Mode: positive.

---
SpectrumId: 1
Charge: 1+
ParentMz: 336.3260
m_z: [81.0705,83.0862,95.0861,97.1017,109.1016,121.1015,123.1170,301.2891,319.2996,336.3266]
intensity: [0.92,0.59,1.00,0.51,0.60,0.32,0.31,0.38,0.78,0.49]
assignment: ["C6H9+","C6H11+","C7H11+","C7H13+","C8H13+","C9H13+","C9H15+","C22H37+ loss of H2O + NH3","C22H39O+ loss of NH3","C22H42NO+ (precursor)"]
Result: Composition C22H42NO+; not identified further. RT = 14.2 min

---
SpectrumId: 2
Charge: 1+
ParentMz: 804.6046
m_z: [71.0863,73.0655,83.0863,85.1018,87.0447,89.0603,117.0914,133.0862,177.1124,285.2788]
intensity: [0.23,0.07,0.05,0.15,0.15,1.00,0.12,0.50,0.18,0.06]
assignment: ["C5H11+","C4H9O+","C6H11+","C6H13+","C4H7O2+","C4H9O2+","C6H13O2+","C6H13O3+","C8H17O4+","C18H37O2+"]
Result: C40H86NO14+; most likely C40H82O14 as [M+NH4]+. No structure assigned. Likely class: Organooxygen compounds. RT = 14.2 min.
Candidates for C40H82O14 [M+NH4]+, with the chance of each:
- CCCCCCCCCCCCCCOCCOCCOCCOCCOCCOCCOCCOCCOCCOCCOCCOCCOCCO: 0.49
- something else: 0.51

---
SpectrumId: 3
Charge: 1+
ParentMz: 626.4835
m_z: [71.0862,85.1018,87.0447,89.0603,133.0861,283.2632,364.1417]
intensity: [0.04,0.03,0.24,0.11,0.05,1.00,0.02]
assignment: [null,null,"C4H7O2+","C4H9O2+","C6H13O3+","C18H35O2+",null]
Result: C32H68NO10+; most likely C32H64O10 as [M+NH4]+. No structure assigned. RT = 14.5 min.
Candidates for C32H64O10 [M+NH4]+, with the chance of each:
- CCCCCCCCCCCCCCCC(=O)OCCOCCOCCOCCOCCOCCOCCOCCO: 0.48
- something else: 0.52

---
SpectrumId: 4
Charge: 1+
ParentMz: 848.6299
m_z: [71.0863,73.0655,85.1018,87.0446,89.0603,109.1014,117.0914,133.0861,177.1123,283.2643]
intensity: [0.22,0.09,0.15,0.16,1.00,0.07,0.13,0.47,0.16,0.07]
assignment: ["C5H11+","C4H9O+","C6H13+","C4H7O2+","C4H9O2+","C8H13+","C6H13O2+","C6H13O3+","C8H17O4+","C18H35O2+"]
Result: C42H90NO15+; most likely C42H86O15 as [M+NH4]+. No structure assigned. Likely class: Organooxygen compounds. RT = 14.2 min.
Candidates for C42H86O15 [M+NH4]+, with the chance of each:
- CCCCCCCCCCCCCCOCCOCCOCCOCCOCCOCCOCCOCCOCCOCCOCCOCCOCCOCCO: 0.30
- something else: 0.70

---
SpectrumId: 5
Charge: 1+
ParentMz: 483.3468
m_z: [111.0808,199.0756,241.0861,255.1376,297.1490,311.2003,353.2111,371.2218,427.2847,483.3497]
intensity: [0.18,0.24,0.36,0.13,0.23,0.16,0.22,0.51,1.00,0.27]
assignment: ["C7H11O+","C13H11O2+","C15H13O3+",null,"C19H21O3+ loss of C12H26O","C21H27O2+ loss of C10H20O2","C23H29O3+ loss of C8H18O","C23H31O4+ loss of C8H16","C27H39O4+ loss of C4H8","C31H47O4+ (precursor)"]
Result: Composition C31H47O4+; not identified further. RT = 14.0 min

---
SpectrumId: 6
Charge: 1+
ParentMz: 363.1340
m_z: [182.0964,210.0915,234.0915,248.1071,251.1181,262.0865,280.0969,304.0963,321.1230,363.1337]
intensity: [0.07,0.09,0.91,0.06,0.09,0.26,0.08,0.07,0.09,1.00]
assignment: ["C13H12N+ loss of C8H7NO4","C14H12NO+ loss of C7H7NO3","C16H12NO+ loss of C5H7NO3","C17H14NO+ loss of C4H5NO3","C16H15N2O+ loss of C5H4O3","C17H12NO2+ loss of C4H7NO2","C17H14NO3+ loss of C4H5NO",null,null,"C21H19N2O4+ (precursor)"]
Result: C21H19N2O4+; most likely C21H18N2O4 as [M+H]+. No structure assigned. RT = 14.4 min

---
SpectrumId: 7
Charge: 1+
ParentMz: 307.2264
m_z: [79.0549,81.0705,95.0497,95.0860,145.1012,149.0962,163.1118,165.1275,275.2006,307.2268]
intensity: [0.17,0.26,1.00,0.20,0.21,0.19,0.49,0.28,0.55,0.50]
assignment: ["C6H7+","C6H9+","C6H7O+","C7H11+","C11H13+ loss of C8H18O3","C10H13O+ loss of C9H18O2","C11H15O+ loss of C8H16O2","C11H17O+ loss of C8H14O2","C18H27O2+ loss of CH4O","C19H31O3+ (precursor)"]
Result: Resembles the [M+H-H2O]+ spectrum of FA 18:3;O2 (m/z 293.2111); the precursor differs by +CH2. That gives C19H31O3+. Suggests one more CH2 (methylated form or homolog). The formula is firmer than the structure. RT = 14.5 min

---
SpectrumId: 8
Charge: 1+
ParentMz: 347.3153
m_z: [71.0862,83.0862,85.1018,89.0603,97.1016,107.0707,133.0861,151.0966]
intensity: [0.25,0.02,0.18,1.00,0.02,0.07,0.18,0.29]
assignment: ["C5H11+",null,"C6H13+",null,null,"C4H11O3+",null,"C6H15O4+ loss of C14H28"]
Result: Composition C20H43O4+; not identified further. Likely class: Organooxygen compounds. RT = 14.3 min

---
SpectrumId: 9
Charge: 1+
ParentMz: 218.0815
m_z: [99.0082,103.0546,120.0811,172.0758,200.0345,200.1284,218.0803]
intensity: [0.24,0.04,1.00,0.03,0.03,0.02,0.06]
assignment: ["C4H3O3+ loss of C8H9N",null,"C8H10N+ loss of C4H2O3",null,null,null,"C12H12NO3+ (precursor)"]
Result: Composition C12H12NO3+; not identified further. RT = 14.0 min

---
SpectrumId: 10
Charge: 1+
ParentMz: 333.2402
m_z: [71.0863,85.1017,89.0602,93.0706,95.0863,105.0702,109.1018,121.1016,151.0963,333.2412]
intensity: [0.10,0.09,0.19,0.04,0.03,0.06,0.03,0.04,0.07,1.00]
assignment: ["C5H11+","C6H13+",null,"C7H9+","C7H11+","C8H9+","C8H13+","C9H13+",null,"C19H34NaO3+ (precursor)"]
Result: Composition C19H34NaO3+; not identified further. This ion alone may not settle the call. RT = 13.8 min

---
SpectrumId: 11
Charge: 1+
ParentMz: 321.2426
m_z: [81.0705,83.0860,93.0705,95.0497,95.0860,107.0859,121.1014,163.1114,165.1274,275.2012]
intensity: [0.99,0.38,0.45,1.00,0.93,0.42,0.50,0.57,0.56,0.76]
assignment: ["C6H9+","C6H11+","C7H9+","C6H7O+","C7H11+","C8H11+","C9H13+","C11H15O+ loss of C9H18O2","C11H17O+ loss of C9H16O2","C18H27O2+ loss of C2H6O"]
Result: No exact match. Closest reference: FA 18:3;O2 ([M+H-H2O]+ 293.2111), shifted by +28.0313 (+C2H4). That gives C20H33O3+. The link is tentative. RT = 14.1 min

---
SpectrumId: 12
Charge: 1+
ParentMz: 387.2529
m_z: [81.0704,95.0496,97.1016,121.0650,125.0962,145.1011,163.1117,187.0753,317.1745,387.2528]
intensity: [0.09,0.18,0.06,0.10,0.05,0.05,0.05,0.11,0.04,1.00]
assignment: ["C6H9+","C6H7O+","C7H13+","C8H9O+","C8H13O+","C11H13+","C11H15O+","C12H11O2+","C19H25O4+ loss of C5H10","C24H35O4+ (precursor)"]
Result: Composition C24H35O4+; not identified further. RT = 14.0 min

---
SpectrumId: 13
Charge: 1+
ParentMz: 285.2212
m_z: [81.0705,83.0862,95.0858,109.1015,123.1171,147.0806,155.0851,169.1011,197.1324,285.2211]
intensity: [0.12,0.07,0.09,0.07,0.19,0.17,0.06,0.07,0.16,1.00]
assignment: ["C6H9+","C6H11+","C7H11+ loss of C13H18O","C8H13+ loss of C12H16O","C9H15+ loss of C11H14O","C10H11O+ loss of C10H18","C12H11+ loss of C8H18O","C13H13+ loss of C7H16O","C15H17+ loss of C5H12O","C20H29O+ (precursor)"]
Result: C20H29O+; most likely C20H28O as [M+H]+. No structure assigned. Likely class: Prenol lipids. RT = 14.0 min.
Candidates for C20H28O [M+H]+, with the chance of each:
- 7-Dehydroabietanone, CC(C)c1ccc2c(c1)C(=O)CC1C(C)(C)CCCC21C: 0.49
- something else: 0.51

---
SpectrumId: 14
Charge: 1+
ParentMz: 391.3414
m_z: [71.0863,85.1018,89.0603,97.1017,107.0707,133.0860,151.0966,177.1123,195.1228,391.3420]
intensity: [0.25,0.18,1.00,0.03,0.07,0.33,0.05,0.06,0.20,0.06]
assignment: ["C5H11+","C6H13+",null,null,"C4H11O3+",null,"C6H15O4+",null,"C8H19O5+ loss of C14H28","C22H47O5+ (precursor)"]
Result: Composition C22H47O5+; not identified further. Likely class: Organooxygen compounds. RT = 14.3 min

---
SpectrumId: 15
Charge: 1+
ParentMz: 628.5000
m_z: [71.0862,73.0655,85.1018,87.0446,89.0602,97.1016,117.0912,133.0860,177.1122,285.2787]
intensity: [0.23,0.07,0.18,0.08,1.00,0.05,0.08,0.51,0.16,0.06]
assignment: ["C5H11+","C4H9O+","C6H13+","C4H7O2+","C4H9O2+","C7H13+","C6H13O2+","C6H13O3+","C8H17O4+","C18H37O2+"]
Result: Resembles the [M+NH4]+ spectrum of Polidocanol (CCCCCCCCCCCCOCCOCCOCCOCCOCCOCCOCCOCCOCCO, m/z 600.4681); the precursor differs by +C2H4. Likely C32H66O10, observed as [M+NH4]+. Suggests C2H4 more (chain two carbons longer, or two methyls). RT = 14.2 min

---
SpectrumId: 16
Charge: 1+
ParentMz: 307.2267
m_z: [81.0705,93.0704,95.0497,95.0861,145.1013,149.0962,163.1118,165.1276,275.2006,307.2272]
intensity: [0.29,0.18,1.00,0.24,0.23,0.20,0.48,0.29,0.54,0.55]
assignment: ["C6H9+","C7H9+","C6H7O+","C7H11+","C11H13+ loss of C8H18O3","C10H13O+ loss of C9H18O2","C11H15O+ loss of C8H16O2","C11H17O+ loss of C8H14O2","C18H27O2+ loss of CH4O","C19H31O3+ (precursor)"]
Result: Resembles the [M+H-H2O]+ spectrum of FA 18:3;O2 (m/z 293.2111); the precursor differs by +CH2. That gives C19H31O3+. Probably one more CH2 (methylated form or homolog); the site is not known. RT = 14.0 min

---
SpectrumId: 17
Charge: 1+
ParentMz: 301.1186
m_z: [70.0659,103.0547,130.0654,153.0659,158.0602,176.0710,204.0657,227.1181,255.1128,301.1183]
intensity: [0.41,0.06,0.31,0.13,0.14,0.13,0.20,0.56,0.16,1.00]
assignment: ["C4H8N+","C8H7+ loss of C8H10N2O4","C9H8N+ loss of C7H9NO4","C7H9N2O2+ loss of C9H8O2","C10H8NO+ loss of C6H9NO3","C10H10NO2+ loss of C6H7NO2","C11H10NO3+ loss of C5H7NO","C14H15N2O+ loss of C2H2O3","C15H15N2O2+ loss of CH2O2","C16H17N2O4+ (precursor)"]
Result: C16H17N2O4+; most likely C16H16N2O4 as [M+H]+. No structure assigned. RT = 13.9 min

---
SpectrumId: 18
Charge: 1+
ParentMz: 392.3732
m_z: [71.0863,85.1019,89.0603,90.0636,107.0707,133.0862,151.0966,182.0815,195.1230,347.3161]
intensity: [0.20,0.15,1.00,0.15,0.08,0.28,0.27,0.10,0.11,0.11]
assignment: ["C5H11+","C6H13+",null,null,"C4H11O3+",null,"C6H15O4+",null,null,"C20H43O4+ loss of C2H7N"]
Result: C22H50NO4+; most likely C22H46O4 as [M+NH4]+. No structure assigned. Likely class: Organooxygen compounds. RT = 14.4 min.
Candidates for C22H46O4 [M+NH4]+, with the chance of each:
- 2-[2-(2-hexadecoxyethoxy)ethoxy]ethanol, CCCCCCCCCCCCCCCCOCCOCCOCCO: 0.50
- something else: 0.50

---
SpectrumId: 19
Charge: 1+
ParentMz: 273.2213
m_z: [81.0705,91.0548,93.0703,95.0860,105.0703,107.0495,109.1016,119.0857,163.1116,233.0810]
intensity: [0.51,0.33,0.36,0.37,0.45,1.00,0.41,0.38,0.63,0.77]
assignment: ["C6H9+ loss of C13H20O","C7H7+ loss of C12H22O","C7H9+ loss of C12H20O","C7H11+ loss of C12H18O","C8H9+ loss of C11H20O","C7H7O+ loss of C12H22","C8H13+ loss of C11H16O","C9H11+ loss of C10H18O","C11H15O+ loss of C8H14",null]
Result: Composition C19H29O+; not identified further. RT = 13.8 min

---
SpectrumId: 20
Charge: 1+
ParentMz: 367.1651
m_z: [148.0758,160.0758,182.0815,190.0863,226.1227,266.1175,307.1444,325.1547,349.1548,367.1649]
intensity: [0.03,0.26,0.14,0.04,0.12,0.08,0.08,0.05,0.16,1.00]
assignment: ["C9H10NO+","C10H10NO+","C9H12NO3+ loss of C12H11NO","C11H12NO2+ loss of C10H11NO2","C15H16NO+ loss of C6H7NO3","C17H16NO2+ loss of C4H7NO2","C19H19N2O2+ loss of C2H4O2","C19H21N2O3+ loss of C2H2O","C21H21N2O3+ loss of H2O","C21H23N2O4+ (precursor)"]
Result: C21H23N2O4+; most likely C21H22N2O4 as [M+H]+. No structure assigned. RT = 14.4 min.
Candidates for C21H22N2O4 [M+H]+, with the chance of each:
- Speradine a, CC(=O)C1=C(O)C2C3C4C(=O)N(C)c5cccc(c54)CC3C(C)(C)N2C1=O: 0.23
- something else: 0.77

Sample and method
Species named by the depositors: Streptomyces
MS platform: Q Exactive
This injection: genotype: wild type; extract: methanol
Data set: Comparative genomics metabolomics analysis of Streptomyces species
